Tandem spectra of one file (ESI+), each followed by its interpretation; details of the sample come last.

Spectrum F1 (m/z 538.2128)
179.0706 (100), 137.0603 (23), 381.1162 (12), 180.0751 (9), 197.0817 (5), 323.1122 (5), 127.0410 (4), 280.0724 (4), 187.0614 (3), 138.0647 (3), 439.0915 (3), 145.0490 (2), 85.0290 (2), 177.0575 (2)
Likely formula C22H32O14 ([M+NH4]+, ion C22H36NO14+). Estimated probability 0.99. tR 3.1 min.
Annotated peaks: 137.0603 C8H9O2+ | 179.0706 C10H11O3+ | 197.0817 C10H13O4+

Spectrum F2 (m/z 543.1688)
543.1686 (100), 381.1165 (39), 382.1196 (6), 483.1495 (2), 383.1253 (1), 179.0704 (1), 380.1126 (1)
Likely formula C22H32O14 ([M+Na]+, ion C22H32NaO14+). Estimated probability 0.97. tR 3.1 min.
Annotated peaks: 381.1165 C16H22NaO9+ (loss of C6H10O5) | 483.1495 C20H28NaO12+ (loss of C2H4O2) | 543.1686 C22H32NaO14+ (precursor)

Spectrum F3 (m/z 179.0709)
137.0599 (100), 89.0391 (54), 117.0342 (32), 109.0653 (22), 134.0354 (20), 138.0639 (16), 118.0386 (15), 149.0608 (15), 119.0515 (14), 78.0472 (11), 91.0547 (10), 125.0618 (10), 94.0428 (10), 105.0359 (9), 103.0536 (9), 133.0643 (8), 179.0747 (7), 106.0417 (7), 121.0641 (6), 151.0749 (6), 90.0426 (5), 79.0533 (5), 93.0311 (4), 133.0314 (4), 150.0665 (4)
The ion is C10H11O3+. Estimated probability 1.00. tR 3.1 min.
Annotated peaks: 89.0391 C7H5+ (loss of C3H6O3) | 91.0547 C7H7+ (loss of C3H4O3) | 103.0536 C8H7+ (loss of C2H4O3) | 109.0653 C7H9O+ (loss of C3H2O2) | 117.0342 C8H5O+ (loss of C2H6O2) | 121.0641 C8H9O+ (loss of C2H2O2) | 133.0643 C9H9O+ (loss of CH2O2) | 137.0599 C8H9O2+ (loss of C2H2O) | 149.0608 C9H9O2+ (loss of CH2O) | 151.0749 C9H11O2+ (loss of CO)

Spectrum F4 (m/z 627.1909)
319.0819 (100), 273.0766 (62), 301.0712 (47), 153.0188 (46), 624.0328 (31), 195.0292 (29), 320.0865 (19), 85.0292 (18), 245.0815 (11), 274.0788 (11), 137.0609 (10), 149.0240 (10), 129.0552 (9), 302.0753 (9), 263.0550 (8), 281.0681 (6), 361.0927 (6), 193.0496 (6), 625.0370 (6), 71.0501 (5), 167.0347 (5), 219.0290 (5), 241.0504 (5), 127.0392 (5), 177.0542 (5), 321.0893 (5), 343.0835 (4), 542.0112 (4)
Likely formula C28H34O16 ([M+H]+, ion C28H35O16+). Class: Flavonoids. Estimated probability 1.00. tR 3.4 min.
Annotated peaks: 71.0501 C4H7O+ | 85.0292 C4H5O2+ | 127.0392 C6H7O3+ | 129.0552 C6H9O3+ | 137.0609 C8H9O2+ | 149.0240 C8H5O3+ | 153.0188 C7H5O4+ | 167.0347 C8H7O4+ | 177.0542 C10H9O3+ | 193.0496 C10H9O4+ | 195.0292 C9H7O5+ | 219.0290 C11H7O5+ | 241.0504 C14H9O4+ | 245.0815 C14H13O4+ | 263.0550 C13H11O6+ | 273.0766 C15H13O5+ | 281.0681 C13H13O7+ | 301.0712 C16H13O6+ | 319.0819 C16H15O7+ | 343.0835 C18H15O7+ | 361.0927 C18H17O8+
Structure candidates for C28H34O16 [M+H]+, most likely first: COc1ccc(C2Oc3cc(OC4OC(CO)C(O)C(O)C4OC4OC(C)C(O)C(O)C4O)cc(O)c3C(=O)C2O)cc1O, p=0.07 | COc1cc(C2Oc3cc(O)cc(O)c3C(=O)C2OC2OC(COC3OC(C)C(O)C(O)C3O)C(O)C(O)C2O)ccc1O, p=0.04 | not listed, p=0.89

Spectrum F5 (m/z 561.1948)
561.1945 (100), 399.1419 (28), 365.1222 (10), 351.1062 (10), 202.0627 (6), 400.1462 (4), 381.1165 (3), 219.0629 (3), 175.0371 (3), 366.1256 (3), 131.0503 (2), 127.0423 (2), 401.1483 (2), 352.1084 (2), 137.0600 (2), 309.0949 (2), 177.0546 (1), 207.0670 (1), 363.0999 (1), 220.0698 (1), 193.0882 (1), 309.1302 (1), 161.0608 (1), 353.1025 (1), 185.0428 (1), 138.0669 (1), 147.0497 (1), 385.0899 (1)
Likely formula C26H34O12 ([M+Na]+, ion C26H34NaO12+). Class: Lignan glycosides. Estimated probability 0.95. tR 3.4 min.
Annotated peaks: 131.0503 C9H7O+ | 137.0600 C8H9O2+ | 175.0371 C8H8NaO3+ | 177.0546 C10H9O3+ | 207.0670 C11H11O4+ | 219.0629 C10H12NaO4+ | 309.0949 C13H18NaO7+ | 381.1165 C16H22NaO9+ (loss of C10H12O3) | 399.1419 C20H24NaO7+ (loss of C6H10O5) | 561.1945 C26H34NaO12+ (precursor)
Structure candidates for C26H34O12 [M+Na]+, most likely first: Citrusin A, COc1cc(C=CCO)ccc1OC(CO)C(O)c1ccc(OC2OC(CO)C(O)C(O)C2O)c(OC)c1, p=0.45 | COc1cc(C(O)C(COC2OC(CO)C(O)C(O)C2O)Oc2ccc(C=CCO)cc2OC)ccc1O, p=0.04 | COc1ccc(C=CCO)cc1OC(CO)C(O)c1ccc(OC2OC(CO)C(O)C(O)C2O)c(OC)c1, p=0.03 | not listed, p=0.48

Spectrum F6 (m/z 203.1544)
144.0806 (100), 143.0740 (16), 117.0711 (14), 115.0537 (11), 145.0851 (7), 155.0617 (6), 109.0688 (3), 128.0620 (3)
The ion is C13H19N2+. Class: Indoles and derivatives. Estimated probability 1.00. tR 1.9 min.
Annotated peaks: 115.0537 C9H7+ (loss of C4H12N2) | 117.0711 C9H9+ (loss of C4H10N2) | 144.0806 C10H10N+ (loss of C3H9N)
Structure candidates for C13H19N2 [M]+, most likely first: N,N,N-trimethyltryptamine, C[N+](C)(C)CCc1c[nH]c2ccccc12, p=0.30 | not listed, p=0.70

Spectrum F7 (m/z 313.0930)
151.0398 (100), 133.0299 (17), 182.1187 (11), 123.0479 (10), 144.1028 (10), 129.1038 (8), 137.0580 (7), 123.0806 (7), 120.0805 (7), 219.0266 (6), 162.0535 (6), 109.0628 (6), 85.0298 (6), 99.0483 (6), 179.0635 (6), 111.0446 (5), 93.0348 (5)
The ion is C14H17O8+. Estimated probability 0.90. tR 3.5 min.
Annotated peaks: 85.0298 C4H5O2+ | 93.0348 C6H5O+ | 111.0446 C6H7O2+ | 123.0806 C8H11O+ (loss of C6H6O7) | 133.0299 C8H5O2+ (loss of C6H12O6) | 151.0398 C8H7O3+ (loss of C6H10O5)

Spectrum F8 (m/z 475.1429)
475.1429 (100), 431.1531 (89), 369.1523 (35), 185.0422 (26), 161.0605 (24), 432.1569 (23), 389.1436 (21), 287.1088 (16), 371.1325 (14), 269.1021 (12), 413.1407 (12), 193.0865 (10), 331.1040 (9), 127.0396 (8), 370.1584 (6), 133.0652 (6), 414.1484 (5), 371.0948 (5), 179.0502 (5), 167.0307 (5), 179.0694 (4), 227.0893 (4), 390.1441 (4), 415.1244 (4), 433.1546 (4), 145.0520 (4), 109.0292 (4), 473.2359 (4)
Likely formula C18H28O13 ([M+Na]+, ion C18H28NaO13+). Estimated probability 0.96. tR 3.3 min.
Annotated peaks: 109.0292 C6H5O2+ | 127.0396 C6H7O3+ | 133.0652 C9H9O+ | 161.0605 C10H9O2+ | 179.0502 C13H7O+ | 179.0694 C8H12NaO3+ | 185.0422 C6H10NaO5+ | 193.0865 C11H13O3+ | 227.0893 C9H16NaO5+ | 369.1523 C16H26NaO8+ (loss of C2H2O5) | 371.0948 C14H20NaO10+ (loss of C4H8O3) | 389.1436 C15H26NaO10+ (loss of C3H2O3) | 413.1407 C17H26NaO10+ (loss of CH2O3) | 431.1531 C17H28NaO11+ (loss of CO2) | 475.1429 C18H28NaO13+ (precursor)

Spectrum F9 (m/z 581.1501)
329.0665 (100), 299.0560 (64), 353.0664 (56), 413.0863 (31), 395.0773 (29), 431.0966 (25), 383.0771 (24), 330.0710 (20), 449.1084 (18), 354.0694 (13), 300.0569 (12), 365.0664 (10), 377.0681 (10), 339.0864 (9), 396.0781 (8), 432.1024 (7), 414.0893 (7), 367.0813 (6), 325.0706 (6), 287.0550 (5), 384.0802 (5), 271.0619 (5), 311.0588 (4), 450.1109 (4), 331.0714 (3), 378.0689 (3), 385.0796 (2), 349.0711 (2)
The ion is C26H29O15+. Class: Flavonoids. Estimated probability 1.00. tR 3.6 min.
Annotated peaks: 271.0619 C15H11O5+ | 287.0550 C15H11O6+ | 299.0560 C16H11O6+ | 311.0588 C17H11O6+ | 325.0706 C18H13O6+ | 329.0665 C17H13O7+ | 339.0864 C19H15O6+ | 353.0664 C19H13O7+ | 367.0813 C20H15O7+ | 383.0771 C20H15O8+ (loss of C6H14O7) | 413.0863 C21H17O9+ (loss of C5H12O6) | 431.0966 C21H19O10+ (loss of C5H10O5) | 449.1084 C21H21O11+ (loss of C5H8O4)

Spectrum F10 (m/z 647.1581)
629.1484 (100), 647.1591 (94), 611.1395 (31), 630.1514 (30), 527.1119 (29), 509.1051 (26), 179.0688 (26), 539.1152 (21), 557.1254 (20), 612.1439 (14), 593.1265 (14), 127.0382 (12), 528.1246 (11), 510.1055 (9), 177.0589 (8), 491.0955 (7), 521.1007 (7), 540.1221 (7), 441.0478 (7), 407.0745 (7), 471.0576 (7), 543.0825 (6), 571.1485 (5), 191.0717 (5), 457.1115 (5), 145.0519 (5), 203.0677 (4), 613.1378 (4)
Likely formula C28H32O16 ([M+Na]+, ion C28H32NaO16+). This ion alone may not settle the call. Estimated probability 0.91. tR 3.5 min.
Annotated peaks: 127.0382 C4H8NaO3+ | 179.0688 C8H12NaO3+ | 191.0717 C11H11O3+ | 203.0677 C10H12NaO3+ | 407.0745 C20H16NaO8+ | 471.0576 C20H16NaO12+ (loss of C8H16O4) | 491.0955 C26H19O10+ (loss of C2H13NaO6) | 509.1051 C24H22NaO11+ (loss of C4H10O5) | 539.1152 C25H24NaO12+ (loss of C3H8O4) | 557.1254 C25H26NaO13+ (loss of C3H6O3) | 629.1484 C28H30NaO15+ (loss of H2O) | 647.1591 C28H32NaO16+ (precursor)

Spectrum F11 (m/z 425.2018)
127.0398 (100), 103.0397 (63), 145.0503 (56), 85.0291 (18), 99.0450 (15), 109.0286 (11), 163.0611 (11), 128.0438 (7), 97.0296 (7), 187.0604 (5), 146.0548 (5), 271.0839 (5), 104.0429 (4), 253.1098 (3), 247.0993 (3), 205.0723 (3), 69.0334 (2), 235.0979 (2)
Likely formula C18H32O11 ([M+H]+, ion C18H33O11+). Class: Saccharolipids. Estimated probability 0.93. tR 3.3 min.
Annotated peaks: 85.0291 C4H5O2+ | 97.0296 C5H5O2+ | 99.0450 C5H7O2+ | 103.0397 C4H7O3+ | 109.0286 C6H5O2+ | 127.0398 C6H7O3+ | 145.0503 C6H9O4+ | 163.0611 C6H11O5+ | 187.0604 C8H11O5+

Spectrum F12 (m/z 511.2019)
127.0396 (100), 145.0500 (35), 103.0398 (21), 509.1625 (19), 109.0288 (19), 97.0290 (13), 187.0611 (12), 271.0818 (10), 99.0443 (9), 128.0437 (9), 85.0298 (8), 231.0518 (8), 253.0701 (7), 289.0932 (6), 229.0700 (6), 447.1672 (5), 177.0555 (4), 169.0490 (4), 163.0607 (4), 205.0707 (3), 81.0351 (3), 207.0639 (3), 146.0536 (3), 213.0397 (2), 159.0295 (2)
Likely formula C21H34O14 ([M+H]+, ion C21H35O14+). Class: Saccharolipids. Estimated probability 0.96. tR 3.6 min.
Annotated peaks: 85.0298 C4H5O2+ | 97.0290 C5H5O2+ | 99.0443 C5H7O2+ | 103.0398 C4H7O3+ | 109.0288 C6H5O2+ | 127.0396 C6H7O3+ | 145.0500 C6H9O4+ | 163.0607 C6H11O5+ | 169.0490 C8H9O4+ | 177.0555 C10H9O3+ | 187.0611 C8H11O5+ | 229.0700 C10H13O6+ | 231.0518 C9H11O7+ | 253.0701 C12H13O6+ | 271.0818 C12H15O7+ | 289.0932 C12H17O8+

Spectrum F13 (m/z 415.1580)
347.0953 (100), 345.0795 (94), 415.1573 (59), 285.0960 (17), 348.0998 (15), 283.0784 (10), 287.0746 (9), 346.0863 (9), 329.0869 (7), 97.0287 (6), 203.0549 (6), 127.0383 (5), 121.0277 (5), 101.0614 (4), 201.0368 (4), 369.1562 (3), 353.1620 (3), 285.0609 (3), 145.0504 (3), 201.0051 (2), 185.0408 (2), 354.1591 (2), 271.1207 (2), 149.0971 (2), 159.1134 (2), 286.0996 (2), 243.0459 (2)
Likely formula C17H28O10 ([M+Na]+, ion C17H28NaO10+). Estimated probability 0.96. tR 3.6 min.
Annotated peaks: 97.0287 C5H5O2+ | 101.0614 C5H9O2+ | 283.0784 C11H16NaO7+ (loss of C6H12O3) | 287.0746 C10H16NaO8+ (loss of C7H12O2) | 345.0795 C12H18NaO10+ (loss of C5H10) | 347.0953 C12H20NaO10+ (loss of C5H8) | 415.1573 C17H28NaO10+ (precursor)
Structure candidates for C17H28O10 [M+Na]+, most likely first: C=CC(C)(C)OC1OC(COC(=O)CC(C)(O)CC(=O)O)C(O)C(O)C1O (in silico), p=0.14 | CC(C)=CCOC1OC(COC(=O)CC(C)(O)CC(=O)O)C(O)C(O)C1O (in silico), p=0.04 | not listed, p=0.82

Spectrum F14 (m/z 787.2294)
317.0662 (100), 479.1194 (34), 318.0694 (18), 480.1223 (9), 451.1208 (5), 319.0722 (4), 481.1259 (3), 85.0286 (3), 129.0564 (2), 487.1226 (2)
The ion is C34H43O21+. Class: Flavonoids. Estimated probability 1.00. tR 3.4 min.
Annotated peaks: 317.0662 C16H13O7+ | 479.1194 C22H23O12+
Structure candidates, most likely first: COc1cc(-c2oc3cc(OC4OC(COC5OC(C)C(O)C(O)C5O)C(O)C(O)C4O)cc(O)c3c(=O)c2OC2OC(CO)C(O)C(O)C2O)ccc1O as [M+H]+, p=0.12 | COc1cc(-c2oc3cc(OC4OC(CO)C(O)C(O)C4O)cc(O)c3c(=O)c2OC2OC(COC3OC(C)C(O)C(O)C3O)C(O)C(O)C2O)ccc1O as [M+H]+, p=0.08 | COc1ccc(-c2oc3cc(OC4OC(CO)C(O)C(O)C4O)cc(O)c3c(=O)c2OC2OC(COC3OC(C)C(O)C(O)C3O)C(O)C(O)C2O)cc1O as [M+H]+, p=0.07 | COc1cc(-c2[o+]c3cc(O)cc(OC4OC(CO)C(O)C(O)C4O)c3cc2OC2OC(COC3OC(C)C(O)C(O)C3O)C(O)C(O)C2O)cc(O)c1O as [M]+, p=0.07 | not listed, p=0.66

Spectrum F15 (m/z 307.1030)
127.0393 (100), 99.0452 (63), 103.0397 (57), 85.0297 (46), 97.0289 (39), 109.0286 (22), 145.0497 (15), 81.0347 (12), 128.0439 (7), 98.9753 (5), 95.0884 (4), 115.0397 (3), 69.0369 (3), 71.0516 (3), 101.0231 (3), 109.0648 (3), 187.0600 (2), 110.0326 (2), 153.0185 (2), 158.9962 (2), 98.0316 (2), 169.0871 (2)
The ion is C12H19O9+. Estimated probability 1.00. tR 3.5 min.
Annotated peaks: 81.0347 C5H5O+ | 85.0297 C4H5O2+ | 97.0289 C5H5O2+ | 99.0452 C5H7O2+ | 103.0397 C4H7O3+ | 109.0286 C6H5O2+ (loss of C6H14O7) | 127.0393 C6H7O3+ (loss of C6H12O6) | 145.0497 C6H9O4+ (loss of C6H10O5)
Structure candidates, most likely first: CC(O)(CC(=O)O)CC(=O)OCC1OC(O)C(O)C(O)C1O as [M+H-H2O]+, p=0.30 | OCC1=CC(O)C(O)C(OC2C(CO)OC(O)C(O)C2O)O1 as [M+H-H2O]+, p=0.04 | CC(=O)OCC1OC(OC2COC(=O)C2)C(O)C(O)C1O as [M+H]+ (in silico), p=0.04 | not listed, p=0.62

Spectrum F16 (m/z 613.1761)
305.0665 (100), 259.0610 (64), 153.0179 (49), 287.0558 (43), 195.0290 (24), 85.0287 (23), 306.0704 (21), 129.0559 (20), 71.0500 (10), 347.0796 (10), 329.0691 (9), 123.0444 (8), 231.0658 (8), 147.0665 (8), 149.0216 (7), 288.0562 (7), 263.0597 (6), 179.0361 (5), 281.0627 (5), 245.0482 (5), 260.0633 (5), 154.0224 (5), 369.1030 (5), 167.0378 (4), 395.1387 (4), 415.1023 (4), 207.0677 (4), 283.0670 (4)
Likely formula C27H32O16 ([M+H]+, ion C27H33O16+). Class: Flavonoids. Estimated probability 0.98. tR 3.0 min.
Annotated peaks: 71.0500 C4H7O+ | 85.0287 C4H5O2+ | 123.0444 C7H7O2+ | 129.0559 C6H9O3+ | 147.0665 C6H11O4+ | 153.0179 C7H5O4+ | 179.0361 C9H7O4+ | 195.0290 C9H7O5+ | 231.0658 C13H11O4+ | 259.0610 C14H11O5+ | 287.0558 C15H11O6+ | 305.0665 C15H13O7+ | 329.0691 C17H13O7+ | 347.0796 C17H15O8+ | 369.1030 C13H21O12+
Structure candidates for C27H32O16 [M+H]+, most likely first: CC1OC(OCC2OC(Oc3cc(O)c4c(c3)OC(c3ccc(O)c(O)c3)C(O)C4=O)C(O)C(O)C2O)C(O)C(O)C1O, p=0.11 | not listed, p=0.89

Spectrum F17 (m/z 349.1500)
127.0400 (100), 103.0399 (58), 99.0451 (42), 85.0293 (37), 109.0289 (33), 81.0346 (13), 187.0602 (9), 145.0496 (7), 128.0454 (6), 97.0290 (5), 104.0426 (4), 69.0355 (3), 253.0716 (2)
The ion is C15H25O9+. Estimated probability 1.00. tR 2.8 min.
Annotated peaks: 81.0346 C5H5O+ | 85.0293 C4H5O2+ | 97.0290 C5H5O2+ | 99.0451 C5H7O2+ | 103.0399 C4H7O3+ | 109.0289 C6H5O2+ | 127.0400 C6H7O3+ | 145.0496 C6H9O4+ | 187.0602 C8H11O5+ (loss of C7H14O4)
Structure candidates for C15H26O10 [M+H-H2O]+, most likely first: CC(C)OC1OC(COC(=O)CC(C)(O)CC(=O)O)C(O)C(O)C1O, p=0.30 | CC(C)OC1OC(CO)C(OC(=O)CC(C)(O)CC(=O)O)C(O)C1O, p=0.07 | not listed, p=0.63

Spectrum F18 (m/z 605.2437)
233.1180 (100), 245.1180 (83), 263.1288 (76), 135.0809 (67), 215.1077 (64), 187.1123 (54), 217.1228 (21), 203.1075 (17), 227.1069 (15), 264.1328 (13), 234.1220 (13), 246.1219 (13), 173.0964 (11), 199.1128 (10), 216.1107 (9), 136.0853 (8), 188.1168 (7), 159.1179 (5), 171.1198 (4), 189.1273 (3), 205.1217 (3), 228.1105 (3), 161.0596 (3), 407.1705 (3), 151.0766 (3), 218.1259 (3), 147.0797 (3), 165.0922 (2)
The ion is C27H41O15+. Class: Prenol lipids. Estimated probability 1.00. tR 3.3 min.
Annotated peaks: 135.0809 C9H11O+ | 159.1179 C12H15+ | 173.0964 C12H13O+ | 187.1123 C13H15O+ | 199.1128 C14H15O+ | 203.1075 C13H15O2+ | 215.1077 C14H15O2+ | 217.1228 C14H17O2+ | 227.1069 C15H15O2+ | 233.1180 C14H17O3+ | 245.1180 C15H17O3+ | 263.1288 C15H19O4+

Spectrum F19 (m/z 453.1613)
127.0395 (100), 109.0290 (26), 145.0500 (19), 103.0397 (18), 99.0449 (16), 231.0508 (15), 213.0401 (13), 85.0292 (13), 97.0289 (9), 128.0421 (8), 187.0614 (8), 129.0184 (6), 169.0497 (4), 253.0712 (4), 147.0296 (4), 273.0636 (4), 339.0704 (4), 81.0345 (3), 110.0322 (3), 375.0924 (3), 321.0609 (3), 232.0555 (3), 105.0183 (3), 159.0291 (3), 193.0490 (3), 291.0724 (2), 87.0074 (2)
Likely formula C18H28O13 ([M+H]+, ion C18H29O13+). Class: Saccharolipids. Estimated probability 0.95. tR 3.3 min.
Annotated peaks: 85.0292 C4H5O2+ | 97.0289 C5H5O2+ | 99.0449 C5H7O2+ | 103.0397 C4H7O3+ | 109.0290 C6H5O2+ | 127.0395 C6H7O3+ | 129.0184 C5H5O4+ | 145.0500 C6H9O4+ | 147.0296 C5H7O5+ | 169.0497 C8H9O4+ | 187.0614 C8H11O5+ | 213.0401 C9H9O6+ | 231.0508 C9H11O7+

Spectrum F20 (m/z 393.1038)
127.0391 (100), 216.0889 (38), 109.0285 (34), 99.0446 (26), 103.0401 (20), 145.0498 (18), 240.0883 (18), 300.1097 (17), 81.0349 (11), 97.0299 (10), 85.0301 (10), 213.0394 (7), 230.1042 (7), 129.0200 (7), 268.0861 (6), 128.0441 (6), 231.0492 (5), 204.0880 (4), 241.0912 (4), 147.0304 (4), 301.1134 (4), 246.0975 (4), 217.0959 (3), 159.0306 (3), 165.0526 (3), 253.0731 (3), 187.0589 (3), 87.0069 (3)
The ion is C15H21O12+. Estimated probability 0.98. tR 3.3 min.
Annotated peaks: 81.0349 C5H5O+ | 85.0301 C4H5O2+ | 97.0299 C5H5O2+ | 99.0446 C5H7O2+ | 103.0401 C4H7O3+ | 109.0285 C6H5O2+ | 127.0391 C6H7O3+ | 129.0200 C5H5O4+ | 145.0498 C6H9O4+ | 213.0394 C9H9O6+ (loss of C6H12O6) | 231.0492 C9H11O7+ (loss of C6H10O5)

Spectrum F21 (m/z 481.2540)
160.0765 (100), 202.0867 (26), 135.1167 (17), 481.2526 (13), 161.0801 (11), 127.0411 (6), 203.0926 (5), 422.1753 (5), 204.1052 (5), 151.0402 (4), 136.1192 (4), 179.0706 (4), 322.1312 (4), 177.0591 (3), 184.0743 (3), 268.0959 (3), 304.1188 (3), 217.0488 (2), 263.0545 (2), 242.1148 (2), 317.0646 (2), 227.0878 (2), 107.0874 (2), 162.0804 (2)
No confident match or formula. tR 3.1 min.

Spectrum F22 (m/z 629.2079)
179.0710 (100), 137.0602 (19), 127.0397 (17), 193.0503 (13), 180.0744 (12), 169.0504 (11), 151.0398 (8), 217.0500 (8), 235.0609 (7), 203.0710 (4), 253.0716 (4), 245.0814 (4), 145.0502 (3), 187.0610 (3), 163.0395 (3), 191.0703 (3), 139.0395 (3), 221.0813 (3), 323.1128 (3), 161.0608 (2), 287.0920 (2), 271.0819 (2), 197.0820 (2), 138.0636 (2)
The ion is C28H37O16+. Estimated probability 0.97. tR 3.6 min.
Annotated peaks: 127.0397 C6H7O3+ | 137.0602 C8H9O2+ | 151.0398 C8H7O3+ | 169.0504 C8H9O4+ | 179.0710 C10H11O3+ | 193.0503 C10H9O4+ | 203.0710 C12H11O3+ | 217.0500 C12H9O4+ | 235.0609 C12H11O5+ | 253.0716 C12H13O6+

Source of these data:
Source given for the study: food metagenome
Instrument: maXis
Sample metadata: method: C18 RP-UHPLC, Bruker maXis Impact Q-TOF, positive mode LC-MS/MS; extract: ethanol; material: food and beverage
Data set: Global Foodomics dataset 3500
